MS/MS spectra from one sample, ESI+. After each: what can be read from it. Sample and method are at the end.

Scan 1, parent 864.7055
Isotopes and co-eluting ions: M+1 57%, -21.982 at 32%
strong (>30%): 81.0703 [C6H9+] 95.0858 [C7H11+] 337.2726 543.4398 [C35H59O4+] 567.4391 [C37H59O4+] 597.4868 [C39H65O4+] 599.5025 [C39H67O4+]
medium (5-30%): 79.0547 [C6H7+] 83.0859 [C6H11+] 91.0545 [C7H7+] 93.0702 [C7H9+] 97.1014 [C7H13+] 105.0701 [C8H9+] 107.0856 [C8H11+] 109.1012 [C8H13+] 119.0853 [C9H11+] 121.1011 [C9H13+] 123.1166 [C9H15+] 131.0853 [C10H11+] 133.1010 [C10H13+] 135.1165 [C10H15+] 147.1165 [C11H15+] 149.1322 [C11H17+] 161.1318 [C12H17+] 163.1477 [C12H19+] 175.1480 [C13H19+] 189.1637 [C14H21+] 203.1793 [C15H23+] 213.1633 [C16H21+] 231.1732 261.2204 263.2362 [C18H31O+] 545.4544 569.4547 573.4825 623.5020 [C41H67O4+]
What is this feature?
Level 3: TG 52:8 | C55H90O6 | [M+NH4]+. Only the total of carbons and double bonds is known. It comes off at 881 s. CE 25.

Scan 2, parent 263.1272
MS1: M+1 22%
strong (>30%): 203.1063 [C13H15O2+ loss of C2H4O2] 231.1010 [C14H15O3+ loss of CH4O] 263.1272 [precursor]
medium (5-30%): 143.0849 [C11H11+ loss of C4H8O4] 171.0799 [C12H11O+ loss of C3H8O3] 175.1112 [C12H15O+ loss of C3H4O3] 188.0827 189.0548 [C11H9O3+ loss of C4H10O] 189.0907 [C12H13O2+ loss of C3H6O2] 193.0857 [C11H13O3+ loss of C4H6O] 194.0565 199.0750 [C13H11O2+ loss of C2H8O2] 207.0657 [C11H11O4+ loss of C4H8] 208.0722 209.0802 [C11H13O4+ loss of C4H6] 213.0905 [C14H13O2+ loss of CH6O2] 221.0808 [C12H13O4+ loss of C3H6] 221.1168 [C13H17O3+ loss of C2H2O] 222.0875 235.0953 235.1309 248.1030
weak (<5%): 81.0703 [C6H9+ loss of C9H10O4] 93.0702 [C7H9+ loss of C8H10O4] 95.0855 [C7H11+ loss of C8H8O4] 161.0954 [C11H13O+ loss of C4H6O3] 185.0952 207.1010 [C12H15O3+ loss of C3H4O] 216.0780 217.1215 245.1165 [C15H17O3+ loss of H2O] 245.2246
What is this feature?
Composition C15H19O4+; not identified further. Estimated probability 0.99. It comes off at 873 s. CE 25.

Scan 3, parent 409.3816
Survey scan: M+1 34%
strong (>30%): 409.3845 [precursor]
medium (5-30%): 81.0704 [C6H9+] 83.0859 [C6H11+] 95.0857 [C7H11+] 97.1018 [C7H13+] 107.0855 [C8H11+] 109.1013 [C8H13+] 121.1013 [C9H13+] 123.1165 [C9H15+] 133.1011 [C10H13+] 135.1169 [C10H15+] 137.1332 [C10H17+] 147.1178 [C11H15+] 149.1324 [C11H17+] 161.1329 [C12H17+] 163.1485 [C12H19+] 175.1479 [C13H19+] 177.1644 [C13H21+] 189.1641 [C14H21+] 191.1791 [C14H23+] 203.1798 [C15H23+] 215.1806 [C16H23+ loss of C14H26] 217.1964 [C16H25+ loss of C14H24] 231.2109 [C17H27+ loss of C13H22] 257.2262 [C19H29+ loss of C11H20] 259.2416 [C19H31+ loss of C11H18] 285.2563 299.2737 [C22H35+ loss of C8H14] 301.2269 327.3024
weak (<5%): 93.0701 [C7H9+] 111.1171 [C8H15+] 173.1328 [C13H17+] 229.1971 243.2116 [C18H27+ loss of C12H22] 271.2424 [C20H31+ loss of C10H18]
Annotation?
Composition C30H49+; not identified further. Estimated probability 1.00. It comes off at 876 s. CE 25.

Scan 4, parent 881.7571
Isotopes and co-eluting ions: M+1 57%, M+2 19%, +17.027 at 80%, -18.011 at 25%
strong (>30%): 599.5025 [C39H67O4+] 881.7623 [precursor]
medium (5-30%): 81.0703 [C6H9+] 83.0859 [C6H11+] 95.0858 [C7H11+] 97.1014 [C7H13+] 109.1013 [C8H13+] 121.1011 [C9H13+] 135.1165 [C10H15+] 261.2202 339.2886 [C21H39O3+] 525.4650 543.4766 [C36H63O3+] 603.5347 [C39H71O4+] 863.7511 [C57H99O5+ loss of H2O]
weak (<5%): 93.0702 [C7H9+] 97.9700 107.0856 [C8H11+] 119.0859 [C9H11+] 123.1169 [C9H15+] 133.1011 [C10H13+] 137.1317 149.1322 [C11H17+] 163.1481 [C12H19+] 175.1478 [C13H19+] 243.2098 265.2515 317.2464 552.5073 574.4886 579.5305 580.5370 597.4880 [C39H65O4+] 601.5189 [C39H69O4+] 615.4980 [C39H67O5+] 617.5120
Identity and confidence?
Ion C57H101O6+, likely [M+H]+ of C57H100O6; structure open. Class: Glycerolipids. Estimated probability 0.93. It comes off at 879 s. CE 25.

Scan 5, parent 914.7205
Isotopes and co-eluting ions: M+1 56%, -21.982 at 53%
strong (>30%): 81.0703 [C6H9+] 95.0858 [C7H11+] 569.4548 [C37H61O4+] 647.5026 [C43H67O4+]
medium (5-30%): 79.0547 [C6H7+] 83.0859 [C6H11+] 91.0546 [C7H7+] 93.0702 [C7H9+] 105.0699 [C8H9+] 107.0856 [C8H11+] 109.1012 [C8H13+] 117.0698 [C9H9+] 119.0854 [C9H11+] 121.1011 [C9H13+] 123.1167 [C9H15+] 131.0854 [C10H11+] 133.1011 [C10H13+] 135.1166 [C10H15+] 145.1009 [C11H13+] 147.1167 [C11H15+] 149.1322 [C11H17+] 159.1164 [C12H15+] 161.1320 [C12H17+] 163.1479 [C12H19+] 173.1321 [C13H17+] 175.1482 [C13H19+] 263.2359 293.2261 [C22H29+] 311.2339 337.2728 [C21H37O3+] 599.5022 [C39H67O4+] 600.5051 601.5134 615.4982 [C39H67O5+] 617.4515 617.5135 [C39H69O5+]
Best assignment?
Ion C59H96NO6+, likely [M+NH4]+ of C59H92O6; structure open. Class: Glycerolipids. Estimated probability 0.98. It comes off at 878 s. CE 25.

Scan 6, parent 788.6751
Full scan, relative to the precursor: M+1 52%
strong (>30%): 81.0703 [C6H9+] 491.4086 [C31H55O4+] 517.4241 [C33H57O4+] 519.4396 [C33H59O4+] 571.4707 [C37H63O4+] 573.4862 [C37H65O4+]
medium (5-30%): 83.0859 [C6H11+] 93.0702 [C7H9+] 95.0858 [C7H11+] 97.1015 [C7H13+] 107.0856 [C8H11+] 109.1012 [C8H13+] 121.1011 [C9H13+] 123.1167 [C9H15+] 133.1009 [C10H13+] 135.1166 [C10H15+] 137.1321 [C10H17+] 149.1322 [C11H17+] 155.1429 [C10H19O+] 163.1477 [C12H19+] 181.1584 [C12H21O+] 183.1740 [C12H23O+] 184.0730 263.2363 [C18H31O+] 311.2574 [C19H35O3+] 337.2729 [C21H37O3+] 489.3930 [C31H53O4+] 493.4234 599.5013
weak (<5%): 79.0546 [C6H7+] 85.1017 [C6H13+] 147.1165 [C11H15+] 161.1323 [C12H17+] 175.1480 [C13H19+] 245.2259 [C18H29+] 257.2104 [C15H29O3+]
Best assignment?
triacylglycerol; TG 46:4; C49H86O6; [M+NH4]+. It comes off at 876 s. CE 25.

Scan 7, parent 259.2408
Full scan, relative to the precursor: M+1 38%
strong (>30%): 259.2414 [precursor]
medium (5-30%): 81.0701 [C6H9+ loss of C13H22] 95.0859 [C7H11+ loss of C12H20] 107.0854 [C8H11+ loss of C11H20] 109.1015 [C8H13+ loss of C11H18] 121.1010 [C9H13+ loss of C10H18] 123.1169 [C9H15+ loss of C10H16] 135.1167 [C10H15+ loss of C9H16] 137.1322 [C10H17+ loss of C9H14] 147.1166 [C11H15+ loss of C8H16] 149.1325 [C11H17+ loss of C8H14] 161.1321 [C12H17+ loss of C7H14] 163.1478 [C12H19+ loss of C7H12] 175.1475 [C13H19+ loss of C6H12] 177.1637 [C13H21+ loss of C6H10] 189.1630 203.1789 [C15H23+ loss of C4H8]
weak (<5%): 79.0549 [C6H7+ loss of C13H24] 83.0857 [C6H11+ loss of C13H20] 89.9715 93.0700 [C7H9+ loss of C12H22] 97.1013 [C7H13+ loss of C12H18] 105.0705 [C8H9+ loss of C11H22] 111.1166 [C8H15+ loss of C11H16] 119.0855 [C9H11+ loss of C10H20] 133.1013 [C10H13+ loss of C9H18] 171.1165 191.0703 217.1950 [C16H25+ loss of C3H6] 231.2485 241.1229 249.2491
Best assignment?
Composition C19H31+; not identified further. Estimated probability 1.00. It comes off at 876 s. CE 25.

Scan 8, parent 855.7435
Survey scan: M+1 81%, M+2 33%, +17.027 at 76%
strong (>30%): 261.2206 [C18H29O+] 577.5175 [C37H69O4+] 599.5023 [C39H67O4+] 855.7440 [precursor]
medium (5-30%): 81.0703 [C6H9+] 83.0860 [C6H11+] 85.1016 [C6H13+] 93.0702 [C7H9+] 95.0857 [C7H11+] 97.1014 [C7H13+] 107.0856 [C8H11+] 109.1013 [C8H13+] 121.1012 [C9H13+] 123.1168 [C9H15+] 135.1166 [C10H15+] 137.1324 [C10H17+] 149.1322 [C11H17+] 161.1320 [C12H17+] 163.1477 [C12H19+] 173.1320 [C13H17+] 183.0645 197.0806 [C10H13O4+] 243.2106 [C18H27+] 313.2725 317.2470 [C21H33O2+] 339.2888 [C21H39O3+] 525.4661 [C36H61O2+] 543.4764 [C36H63O3+] 573.4864 [C37H65O4+] 837.7303
weak (<5%): 147.1167 [C11H15+] 159.1163 [C12H15+] 175.1479 [C13H19+] 225.1119 [C12H17O4+] 239.2359 265.2522 [C18H33O+]
Identity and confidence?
Ion C55H99O6+, likely [M+H]+ of C55H98O6; structure open. Class: Glycerolipids. Estimated probability 0.96. It comes off at 883 s. CE 25.

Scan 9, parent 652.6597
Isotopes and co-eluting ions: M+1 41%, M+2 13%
strong (>30%): 634.6484 [C42H84NO2+ loss of H2O]
medium (5-30%): 266.2835 [C18H36N+] 284.2940 [C18H38NO+] 302.3046 [C18H40NO2+] 368.3877 [C24H50NO+] 616.6380 [C42H82NO+ loss of 2 H2O] 652.6581 [precursor]
What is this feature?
Lipid Cer 42:0;O2 (C42H85NO3, [M+H]+), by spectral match. Compound class: ceramide. It comes off at 876 s. CE 25.

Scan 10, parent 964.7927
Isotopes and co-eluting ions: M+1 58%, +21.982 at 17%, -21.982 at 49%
strong (>30%): 79.0547 81.0703 83.0859 91.0546 [C7H7+] 93.0701 [C7H9+] 95.0858 [C7H11+] 105.0700 [C8H9+] 107.0857 [C8H11+] 109.1013 [C8H13+] 117.0698 [C9H9+] 119.0855 [C9H11+] 121.1012 [C9H13+] 131.0853 [C10H11+] 133.1010 [C10H13+] 135.1165 [C10H15+] 145.1011 [C11H13+] 147.1164 [C11H15+] 159.1166 [C12H15+] 161.1321 [C12H17+] 337.2728 599.5017 601.5165 603.5303 617.5161 [C39H69O5+] 651.5334 [C43H71O4+] 665.5133 [C43H69O5+] 667.5300 [C43H71O5+]
medium (5-30%): 123.1169 [C9H15+] 149.1322 [C11H17+] 171.1163 [C13H15+] 173.1322 [C13H17+] 201.1634 [C15H21+] 279.2318 [C18H31O2+] 339.2886 [C21H39O3+] 602.5203 621.4874
What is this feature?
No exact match. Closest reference: TG 57:7 ([M+NH4]+ 936.8015), shifted by +27.9949 (+CO). (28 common, 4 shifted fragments) Likely C61H102O7, observed as [M+NH4]+. Treat the relationship as a lead only. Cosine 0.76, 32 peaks. It comes off at 881 s. CE 25.

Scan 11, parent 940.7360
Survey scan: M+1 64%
strong (>30%): 81.0703 [C6H9+] 91.0546 [C7H7+] 93.0702 [C7H9+] 95.0858 [C7H11+] 119.0855 [C9H11+] 121.1011 [C9H13+] 161.1321 [C12H17+] 337.2727 [C21H37O3+] 595.4713 [C39H63O4+] 647.5032 [C43H67O4+]
medium (5-30%): 79.0546 [C6H7+] 83.0859 [C6H11+] 105.0700 [C8H9+] 107.0857 [C8H11+] 109.1013 [C8H13+] 117.0700 [C9H9+] 123.1167 [C9H15+] 129.0698 [C10H9+] 131.0854 [C10H11+] 133.1010 [C10H13+] 135.1167 [C10H15+] 145.1009 [C11H13+] 147.1165 [C11H15+] 149.1323 [C11H17+] 157.1008 [C12H13+] 159.1165 [C12H15+] 163.1476 [C12H19+] 171.1164 [C13H15+] 173.1321 [C13H17+] 175.1479 [C13H19+] 185.1320 [C14H17+] 201.1635 [C15H21+] 335.2572 [C21H35O3+] 621.4883 [C41H65O4+] 643.4697 645.4869 [C43H65O4+]
What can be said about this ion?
triacylglycerol; TG 58:12; C61H94O6; [M+NH4]+. It comes off at 876 s. CE 25.

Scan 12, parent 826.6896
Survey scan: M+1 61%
strong (>30%): 529.4240 [C34H57O4+] 599.5021 [C39H67O4+]
medium (5-30%): 81.0703 [C6H9+] 93.0701 [C7H9+] 95.0858 [C7H11+] 107.0856 [C8H11+] 109.1012 [C8H13+] 119.0856 [C9H11+] 121.1011 [C9H13+] 123.1168 [C9H15+] 133.1008 [C10H13+] 135.1165 [C10H15+] 175.1478 [C13H19+] 263.2361 337.2728 [C21H37O3+] 505.4245 [C32H57O4+] 597.4883 [C39H65O4+]
weak (<5%): 83.0859 [C6H11+] 149.1321 [C11H17+] 531.4393 [C34H59O4+]
What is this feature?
Lipid: TG 49:6 (C52H88O6, [M+NH4]+). Only the total of carbons and double bonds is known. It comes off at 880 s. CE 25.

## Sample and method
Organism or sample type: Mus musculus
Instrument: Thermo Q Exactive Plus Orbitrap
Genotype: wild type
Method: positive mode, reversed phase C18
Material: liver
Treatment: 24 h fasting, no NAC
Sample: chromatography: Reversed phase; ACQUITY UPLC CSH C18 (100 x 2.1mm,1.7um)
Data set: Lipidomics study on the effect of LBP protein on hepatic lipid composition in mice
